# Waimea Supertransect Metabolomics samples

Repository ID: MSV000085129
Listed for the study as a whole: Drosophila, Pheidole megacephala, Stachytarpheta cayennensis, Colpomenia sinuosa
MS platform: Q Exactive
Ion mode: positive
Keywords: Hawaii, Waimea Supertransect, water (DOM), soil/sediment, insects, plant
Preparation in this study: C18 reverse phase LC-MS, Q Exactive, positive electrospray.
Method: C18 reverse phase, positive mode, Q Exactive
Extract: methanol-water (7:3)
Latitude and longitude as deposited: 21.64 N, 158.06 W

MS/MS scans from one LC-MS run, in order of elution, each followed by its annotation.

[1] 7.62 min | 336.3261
strong (>30%): 81.0705 [C6H9+] 83.0862 [C6H11+] 95.0860 [C7H11+] 97.1017 [C7H13+] 109.1017 [C8H13+] 121.1015 [C9H13+] 123.1172 [C9H15+] 301.2884 [C22H37+] 319.2996 [C22H39O+] 336.3271 [precursor]
medium (5-30%): 93.0706 [C7H9+] 133.1009 [C10H13+] 135.1171 [C10H15+] 147.1170 [C11H15+]
-> Ion C22H42NO+, likely [M+H]+ of C22H41NO; structure open. Estimated probability 0.95.

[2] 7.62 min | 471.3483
strong (>30%): 95.0861 [C7H11+] 109.1017 [C8H13+] 121.1015 [C9H13+] 135.1171 [C10H15+] 161.1326 [C12H17+] 235.1691 [C15H23O2+] 435.3265 [C30H43O2+] 453.3368 [C30H45O3+]
medium (5-30%): 107.0860 [C8H11+] 119.0858 [C9H11+] 133.1014 [C10H13+] 159.1171 [C12H15+] 173.1331 [C13H17+] 247.1691 [C16H23O2+]
-> Ion C30H47O4+, likely [M+H]+ of C30H46O4; structure open. Estimated probability 0.73.

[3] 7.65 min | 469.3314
strong (>30%): 469.3319 [precursor]
medium (5-30%): 95.0862 [C7H11+] 105.0705 [C8H9+] 107.0862 [C8H11+] 133.1017 [C10H13+] 145.1013 [C11H13+] 147.1168 [C11H15+] 159.1173 [C12H15+] 161.1326 [C12H17+] 189.1643 [C14H21+] 233.1538 423.3261 [C29H43O2+] 451.3207 [C30H43O3+]
weak (<5%): 285.1849
-> Level 3: C30H44O4 | [M+H]+ | CC1(C(=O)O)CCC2(C)CCC3(C)C(=C2C1)CC(=O)C1C2(C)CCC(=O)C(C)(C)C2CCC13C or isomer

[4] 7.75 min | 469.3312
strong (>30%): 423.3260 [C29H43O2+] 451.3210 [C30H43O3+]
medium (5-30%): 95.0862 [C7H11+] 107.0858 [C8H11+] 109.1017 [C8H13+] 119.0859 [C9H11+] 121.1018 [C9H13+] 133.1013 [C10H13+] 145.1011 [C11H13+] 147.1169 [C11H15+] 203.1435 [C14H19O+] 219.1384 433.3106 [C30H41O2+] 469.3327 [precursor]
-> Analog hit: Asiatic Acid | CC1CCC2(C(=O)O)CCC3(C)C(=CCC4C5(C)CC(O)C(O)C(C)(CO)C5CCC43C)C2C1C | [M+H-H2O]+ | delta -2.0157 | -H2. That gives C30H45O4+. Treat the relationship as a lead only.

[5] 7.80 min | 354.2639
strong (>30%): 93.0704 [C7H9+] 109.1016 [C8H13+] 169.1225 [C10H17O2+]
medium (5-30%): 91.0549 [C7H7+] 95.0497 [C6H7O+] 107.0859 [C8H11+] 123.1171 [C9H15+]
weak (<5%): 81.0706 [C6H9+] 111.0810 135.1170 151.1122
-> Composition C20H36NO4+; not identified further. Estimated probability 1.00.

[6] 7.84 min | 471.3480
strong (>30%): 95.0860 [C7H11+] 435.3258 [C30H43O2+] 453.3366 [C30H45O3+]
medium (5-30%): 107.0864 [C8H11+] 109.1013 [C8H13+] 121.1014 [C9H13+] 145.1023 [C11H13+] 147.1178 [C11H15+] 159.1176 [C12H15+] 161.1335 [C12H17+] 173.1334 [C13H17+] 187.1495 [C14H19+] 199.1492 [C15H19+] 201.1651 [C15H21+]
-> Ion C30H47O4+, likely [M+H]+ of C30H46O4; structure open. Likely class: Prenol lipids. Estimated probability 0.74.

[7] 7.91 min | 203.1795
strong (>30%): 119.0857 [C9H11+] 133.1013 [C10H13+] 147.1168 [C11H15+] 161.1327 [C12H17+] 203.1796 [precursor]
medium (5-30%): 81.0705 [C6H9+] 91.0548 [C7H7+] 93.0703 [C7H9+] 95.0862 [C7H11+] 105.0703 [C8H9+] 107.0861 [C8H11+] 109.1015 [C8H13+] 121.1011 [C9H13+] 123.1169 [C9H15+]
-> Composition C15H23+; not identified further. Estimated probability 1.00.

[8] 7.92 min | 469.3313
strong (>30%): 95.0861 [C7H11+] 107.0860 [C8H11+] 109.1015 [C8H13+] 119.0859 [C9H11+] 121.1014 [C9H13+] 133.1013 [C10H13+] 135.1170 [C10H15+] 147.1167 [C11H15+] 187.1483 [C14H19+] 189.1638 [C14H21+] 201.1639 [C15H21+] 213.1640 [C16H21+] 323.2737 [C24H35+] 341.2844 [C24H37O+]
-> Composition C30H45O4+; not identified further. Likely class: Prenol lipids. Estimated probability 1.00.

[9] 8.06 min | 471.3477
strong (>30%): 95.0861 [C7H11+] 109.1017 [C8H13+] 119.0859 [C9H11+] 121.1015 [C9H13+] 133.1014 [C10H13+] 135.1168 [C10H15+] 159.1172 [C12H15+] 161.1324 [C12H17+] 173.1324 [C13H17+] 187.1484 [C14H19+] 235.1697 [C15H23O2+] 247.1696 [C16H23O2+] 435.3263 [C30H43O2+] 453.3366 [C30H45O3+]
-> Ion C30H47O4+, likely [M+H]+ of C30H46O4; structure open. Likely class: Prenol lipids. Estimated probability 0.73.

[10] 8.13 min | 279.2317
strong (>30%): 81.0705 [C6H9+] 95.0860 [C7H11+] 109.1015 [C8H13+]
medium (5-30%): 79.0549 [C6H7+] 93.0703 [C7H9+] 107.0860 [C8H11+] 121.1013 [C9H13+] 123.1170 [C9H15+] 131.0859 [C10H11+] 135.1173 [C10H15+] 137.1327 [C10H17+] 149.0237 173.1329 279.2320 [precursor]
-> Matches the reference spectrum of FA 18:3: C18H30O2, ion [M+H]+. Double-bond position and branching are not determined.

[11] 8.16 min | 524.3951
strong (>30%): 81.0705 [C6H9+] 93.0704 [C7H9+] 107.0859 [C8H11+] 109.0651 [C7H9O+] 109.1016 [C8H13+] 123.1170 [C9H15+] 135.1169 [C10H15+] 169.1225 [C10H17O2+]
medium (5-30%): 79.0551 [C6H7+] 91.0551 [C7H7+] 95.0500 [C6H7O+] 105.0706 [C8H9+] 151.1119 [C10H15O+] 252.8770
-> Tentative composition C30H54NO6+. Estimated probability 0.79.

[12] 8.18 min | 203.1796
strong (>30%): 95.0860 [C7H11+] 105.0703 [C8H9+] 109.1015 [C8H13+] 119.0857 [C9H11+] 133.1013 [C10H13+] 147.1167 [C11H15+] 203.1795 [precursor]
medium (5-30%): 81.0705 [C6H9+] 91.0546 [C7H7+] 107.0858 [C8H11+] 121.1016 [C9H13+] 123.1170 [C9H15+] 161.1326 [C12H17+] 175.1481 [C13H19+]
-> Composition C15H23+; not identified further. Estimated probability 1.00.

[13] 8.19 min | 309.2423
strong (>30%): 81.0706 [C6H9+] 125.0963 [C8H13O+] 167.1068 [C10H15O2+] 277.2163 [C18H29O2+]
medium (5-30%): 79.0549 [C6H7+] 83.0498 [C5H7O+] 93.0704 [C7H9+] 95.0860 [C7H11+] 97.1017 [C7H13+] 107.0859 [C8H11+] 109.1015 [C8H13+] 133.1008 [C10H13+] 135.1172 [C10H15+] 151.1118 [C10H15O+]
-> Composition C19H33O3+; not identified further. Estimated probability 0.99.

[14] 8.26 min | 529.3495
strong (>30%): 191.1043 [C10H16NaO2+]
medium (5-30%): 149.0942 [C8H14NaO+] 192.1130 209.1162 [C10H18NaO3+] 361.2368 529.3463 [precursor]
weak (<5%): 148.0864 149.0582 193.1205 277.1781 359.2202
-> Ion C30H50NaO6+, likely [M+Na]+ of C30H50O6; structure open. Estimated probability 0.95.

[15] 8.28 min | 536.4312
strong (>30%): 81.0705 [C6H9+] 93.0703 [C7H9+] 107.0859 [C8H11+] 135.1170 [C10H15+]
medium (5-30%): 91.0547 [C7H7+] 95.0499 [C6H7O+] 95.0861 [C7H11+] 105.0703 [C8H9+] 109.0650 [C7H9O+] 109.1016 [C8H13+] 119.0861 [C9H11+] 123.1174 [C9H15+] 133.1014 [C10H13+] 151.1124 [C10H15O+]
-> Tentative composition C32H58NO5+. Estimated probability 0.71.

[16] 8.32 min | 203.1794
strong (>30%): 105.0703 [C8H9+] 119.0859 [C9H11+] 133.1014 [C10H13+] 147.1170 [C11H15+] 203.1796 [precursor]
medium (5-30%): 81.0704 [C6H9+] 91.0546 [C7H7+] 93.0703 [C7H9+] 95.0861 [C7H11+] 107.0859 [C8H11+] 109.1014 [C8H13+] 121.1014 [C9H13+] 123.1168 [C9H15+] 161.1327 [C12H17+]
-> Composition C15H23+; not identified further. Estimated probability 1.00.

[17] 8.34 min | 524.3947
strong (>30%): 81.0705 [C6H9+] 93.0704 [C7H9+] 107.0860 [C8H11+] 109.0652 [C7H9O+] 109.1016 [C8H13+] 123.1171 [C9H15+] 135.1170 [C10H15+]
medium (5-30%): 79.0548 [C6H7+] 91.0548 [C7H7+] 95.0497 [C6H7O+] 95.0861 [C7H11+] 105.0703 [C8H9+] 151.1117 [C10H15O+] 169.1226 [C10H17O2+]
-> Tentative composition C30H54NO6+. Estimated probability 0.79.

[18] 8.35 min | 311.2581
strong (>30%): 81.0705 [C6H9+] 95.0860 [C7H11+] 109.1016 [C8H13+] 279.2318 [C18H31O2+]
medium (5-30%): 83.0860 [C6H11+] 85.1018 [C6H13+] 93.0704 [C7H9+] 107.0859 [C8H11+] 113.0965 [C7H13O+] 121.1013 [C9H13+] 123.1170 [C9H15+] 133.1012 [C10H13+] 135.1168 [C10H15+] 261.2215 [C18H29O+]
-> Composition C19H35O3+; not identified further. Estimated probability 1.00.

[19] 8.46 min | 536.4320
strong (>30%): 93.0704 [C7H9+] 107.0859 [C8H11+] 135.1170 [C10H15+]
medium (5-30%): 81.0706 [C6H9+] 91.0548 [C7H7+] 95.0498 [C6H7O+] 95.0863 [C7H11+] 109.0652 [C7H9O+] 109.1013 [C8H13+] 123.1170 [C9H15+] 133.1012 [C10H13+] 151.1122 [C10H15O+] 153.1274 [C10H17O+]
weak (<5%): 105.0702 [C8H9+]
-> Tentative composition C32H58NO5+. Estimated probability 0.71.

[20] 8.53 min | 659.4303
strong (>30%): 109.1016 [C8H13+]
medium (5-30%): 81.0706 [C6H9+] 93.0705 [C7H9+] 107.0858 [C8H11+] 119.0858 [C9H11+] 121.1013 [C9H13+] 135.0807 [C9H11O+] 145.1015 [C11H13+] 147.0807 [C10H11O+] 157.1013 [C12H13+] 159.0806 [C11H11O+] 213.1282 [C15H17O+] 507.3060 659.4263 [precursor]
-> C42H58O6, seen as [M+H]+. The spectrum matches Fucoxanthin, CC(=O)OC1CC(C)(C)C(=C=CC(C)=CC=CC(C)=CC=CC=C(C)C=CC=C(C)C(=O)CC23OC2(C)CC(O)CC3(C)C)C(C)(O)C1 (MSI level 2). No standard was run, so an isomer is possible.

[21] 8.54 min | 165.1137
strong (>30%): 83.0610 [C4H7N2+] 107.0608 [C6H7N2+] 124.0872 [C6H10N3+] 148.0869 [C8H10N3+] 165.1136 [precursor]
-> Composition C8H13N4+; not identified further. Estimated probability 1.00.

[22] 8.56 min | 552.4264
strong (>30%): 81.0705 [C6H9+] 93.0704 [C7H9+] 107.0860 [C8H11+] 135.1170 [C10H15+]
medium (5-30%): 79.0549 [C6H7+] 91.0548 [C7H7+] 95.0498 [C6H7O+] 95.0862 [C7H11+] 109.0652 [C7H9O+] 109.1017 [C8H13+] 123.1171 [C9H15+] 133.1016 [C10H13+] 151.1118 [C10H15O+] 169.1227 [C10H17O2+]
-> Tentative composition C32H58NO6+. Estimated probability 0.67.

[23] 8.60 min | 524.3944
strong (>30%): 81.0705 [C6H9+] 93.0704 [C7H9+] 107.0859 [C8H11+] 109.1016 [C8H13+] 123.1171 [C9H15+] 135.1169 [C10H15+] 169.1224 [C10H17O2+]
medium (5-30%): 79.0547 [C6H7+] 91.0548 [C7H7+] 95.0498 [C6H7O+] 95.0860 [C7H11+] 109.0653 [C7H9O+] 133.1011 [C10H13+] 151.1120 [C10H15O+]
-> Tentative composition C30H54NO6+. Estimated probability 0.79.

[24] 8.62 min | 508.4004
strong (>30%): 93.0704 [C7H9+] 107.0860 [C8H11+] 135.1169 [C10H15+]
medium (5-30%): 81.0706 [C6H9+] 95.0498 [C6H7O+] 95.0861 [C7H11+] 105.0703 [C8H9+] 109.0654 [C7H9O+] 109.1016 [C8H13+] 123.1170 [C9H15+] 133.1017 [C10H13+] 151.1120 [C10H15O+] 153.1275 [C10H17O+] 169.1227 [C10H17O2+]
-> Tentative composition C30H54NO5+. Estimated probability 0.87.

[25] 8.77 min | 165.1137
strong (>30%): 83.0610 [C4H7N2+] 107.0608 [C6H7N2+] 124.0872 [C6H10N3+] 148.0869 [C8H10N3+] 165.1137 [precursor]
-> Composition C8H13N4+; not identified further. Estimated probability 1.00.

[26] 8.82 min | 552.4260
strong (>30%): 81.0705 [C6H9+] 93.0704 [C7H9+] 107.0859 [C8H11+] 123.1170 [C9H15+] 135.1169 [C10H15+]
medium (5-30%): 79.0548 [C6H7+] 91.0548 [C7H7+] 95.0497 [C6H7O+] 95.0861 [C7H11+] 109.0652 [C7H9O+] 109.1014 [C8H13+] 133.1013 [C10H13+] 151.1119 [C10H15O+] 169.1226 [C10H17O2+]
-> Tentative composition C32H58NO6+. Estimated probability 0.67.

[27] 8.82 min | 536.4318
strong (>30%): 93.0704 [C7H9+] 107.0859 [C8H11+] 135.1170 [C10H15+]
medium (5-30%): 81.0705 [C6H9+] 91.0547 [C7H7+] 95.0497 [C6H7O+] 95.0862 [C7H11+] 105.0704 [C8H9+] 109.0652 [C7H9O+] 109.1017 [C8H13+] 123.1172 [C9H15+] 133.1012 [C10H13+] 151.1124 [C10H15O+] 153.1276 [C10H17O+]
-> Tentative composition C32H58NO5+. Estimated probability 0.71.

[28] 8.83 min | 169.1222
strong (>30%): 81.0705 [C6H9+] 93.0704 [C7H9+] 95.0496 [C6H7O+] 107.0859 [C8H11+] 109.0652 [C7H9O+] 109.1015 [C8H13+] 123.1170 [C9H15+] 151.1117 [C10H15O+]
medium (5-30%): 91.0548 [C7H7+] 95.0860 [C7H11+] 105.0704 [C8H9+] 111.0804 [C7H11O+] 133.1014 [C10H13+] 169.1225 [precursor]
-> Composition C10H17O2+; not identified further. Estimated probability 1.00.

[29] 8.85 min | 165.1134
strong (>30%): 83.0610 [C4H7N2+] 107.0608 [C6H7N2+] 124.0871 [C6H10N3+] 148.0869 [C8H10N3+] 165.1136 [precursor]
-> Composition C8H13N4+; not identified further. Estimated probability 1.00.

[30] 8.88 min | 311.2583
strong (>30%): 79.0548 [C6H7+] 81.0705 [C6H9+] 83.0862 [C6H11+] 93.0704 [C7H9+] 95.0861 [C7H11+] 107.0860 [C8H11+] 109.1014 [C8H13+] 121.1015 [C9H13+] 135.1170 [C10H15+] 149.1326 [C11H17+] 184.8888 233.2266 [C17H29+] 243.2115 [C18H27+]
medium (5-30%): 261.2217 [C18H29O+]
-> Composition C19H35O3+; not identified further. Estimated probability 1.00.

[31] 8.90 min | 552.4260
strong (>30%): 81.0705 [C6H9+] 93.0704 [C7H9+] 107.0859 [C8H11+] 135.1170 [C10H15+]
medium (5-30%): 79.0552 [C6H7+] 91.0553 [C7H7+] 95.0497 [C6H7O+] 95.0860 [C7H11+] 105.0707 [C8H9+] 109.0651 [C7H9O+] 109.1017 [C8H13+] 123.1173 [C9H15+] 133.1020 [C10H13+] 151.1117 [C10H15O+]
-> Tentative composition C32H58NO6+. Estimated probability 0.67.

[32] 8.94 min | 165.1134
strong (>30%): 83.0610 [C4H7N2+] 107.0608 [C6H7N2+] 124.0872 [C6H10N3+] 148.0870 [C8H10N3+] 165.1136 [precursor]
-> Composition C8H13N4+; not identified further. Estimated probability 1.00.

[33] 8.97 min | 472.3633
strong (>30%): 292.2999 [C20H38N+] 310.3107 [C20H40NO+] 412.3422 [C24H46NO4+]
medium (5-30%): 79.0549 [C6H7+] 81.0705 [C6H9+] 84.0450 [C4H6NO+] 86.0606 [C4H8NO+] 93.0704 [C7H9+] 121.1015 [C9H13+] 293.2841 [C20H37O+] 334.3101 [C22H40NO+] 352.3212 [C22H42NO2+] 370.3306 [C22H44NO3+] 454.3536 [C26H48NO5+]
-> Ion C26H50NO6+, likely [M+H]+ of C26H49NO6; structure open. Likely class: Carboxylic acids and derivatives. Estimated probability 0.90.
